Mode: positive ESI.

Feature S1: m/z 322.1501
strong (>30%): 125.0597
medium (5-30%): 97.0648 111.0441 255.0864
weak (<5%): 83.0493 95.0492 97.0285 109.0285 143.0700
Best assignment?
Fragment formulas: 125.0597 C7H9O2+, 97.0648 C6H9O+. Ion C13H24NO8+, likely [M+NH4]+ of C13H20O8; structure open. Elutes at 4.6 min.

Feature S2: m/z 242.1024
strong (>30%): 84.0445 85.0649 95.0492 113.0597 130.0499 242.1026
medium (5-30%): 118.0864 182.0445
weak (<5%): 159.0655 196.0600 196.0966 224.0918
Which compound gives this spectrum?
Fragments: 182.0445 C8H8NO4+, 130.0499 C5H8NO3+, 113.0597 C6H9O2+, 95.0492 C6H7O+, 85.0649 C5H9O+, 84.0445 C4H6NO+. The ion is C11H16NO5+. Class: Carboxylic acids and derivatives. Elutes at 4.9 min.

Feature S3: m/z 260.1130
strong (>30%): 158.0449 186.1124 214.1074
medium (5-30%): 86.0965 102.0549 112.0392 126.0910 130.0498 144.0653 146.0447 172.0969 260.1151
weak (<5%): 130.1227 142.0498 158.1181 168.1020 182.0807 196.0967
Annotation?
Ion C11H18NO6+, likely [M+H]+ of C11H17NO6; structure open. Class: Carboxylic acids and derivatives. Elutes at 5.0 min.
Structure candidates for C11H17NO6 [M+H]+, most likely first: CC(C)CC(C(=O)O)N1C(=O)COCC1C(=O)O (in silico): 0.06; COC(=O)C1OC1C(=O)NC(CC(C)C)C(=O)O: 0.04; none of these: 0.90

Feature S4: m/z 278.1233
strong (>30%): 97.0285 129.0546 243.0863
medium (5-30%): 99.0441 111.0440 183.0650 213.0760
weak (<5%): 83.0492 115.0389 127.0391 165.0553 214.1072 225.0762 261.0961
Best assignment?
Assigned ions: 129.0546 C6H9O3+, 97.0285 C5H5O2+. Ion C11H20NO7+, likely [M+NH4]+ of C11H16O7; structure open. Elutes at 4.7 min.

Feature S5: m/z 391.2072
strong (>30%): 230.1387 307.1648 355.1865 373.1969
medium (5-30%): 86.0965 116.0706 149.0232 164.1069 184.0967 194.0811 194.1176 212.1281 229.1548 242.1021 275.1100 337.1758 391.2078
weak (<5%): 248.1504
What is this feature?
Main product ions: 373.1969 C17H29N2O7+, 355.1865 C17H27N2O6+, 307.1648 C16H23N2O4+, 230.1387 C11H20NO4+. Ion C17H31N2O8+, likely [M+H]+ of C17H30N2O8; structure open. Class: Carboxylic acids and derivatives. Elutes at 4.6 min.
Structure candidates for C17H30N2O8 [M+H]+, most likely first: CC(C)CC(NCC(=O)C(O)C(O)C(O)CO)C(=O)N1CCCC1C(=O)O (in silico): 0.15; none of these: 0.85

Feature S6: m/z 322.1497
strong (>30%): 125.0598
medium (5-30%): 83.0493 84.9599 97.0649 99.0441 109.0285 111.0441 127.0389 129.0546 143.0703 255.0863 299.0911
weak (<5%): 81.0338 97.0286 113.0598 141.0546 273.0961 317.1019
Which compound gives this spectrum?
Ion C13H24NO8+, likely [M+NH4]+ of C13H20O8; structure open. Elutes at 5.0 min.

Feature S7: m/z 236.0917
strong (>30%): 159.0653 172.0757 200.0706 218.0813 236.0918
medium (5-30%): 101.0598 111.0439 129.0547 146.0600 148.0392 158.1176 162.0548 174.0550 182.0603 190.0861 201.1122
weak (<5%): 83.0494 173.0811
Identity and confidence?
Ion C12H14NO4+, likely [M+H]+ of C12H13NO4; structure open. Elutes at 4.7 min.

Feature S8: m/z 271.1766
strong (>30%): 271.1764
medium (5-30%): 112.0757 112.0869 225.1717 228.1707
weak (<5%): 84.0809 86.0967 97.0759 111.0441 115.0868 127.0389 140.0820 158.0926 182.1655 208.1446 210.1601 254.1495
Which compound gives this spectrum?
Main product ions: 228.1707 C11H22N3O2+, 225.1717 C11H21N4O+, 112.0869 C5H10N3+, 112.0757 C6H10NO+. Ion C12H23N4O3+, likely [M+H]+ of C12H22N4O3; structure open. Class: Carboxylic acids and derivatives. Elutes at 4.7 min.

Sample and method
Organism or sample type: Serratia plymuthica
Acquired on: Q-Exactive
Preparation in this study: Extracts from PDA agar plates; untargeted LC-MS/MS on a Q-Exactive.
Medium: PDA agar
Treatment: monoculture
Dataset: Fusarium - Serratia Interaction
Tags: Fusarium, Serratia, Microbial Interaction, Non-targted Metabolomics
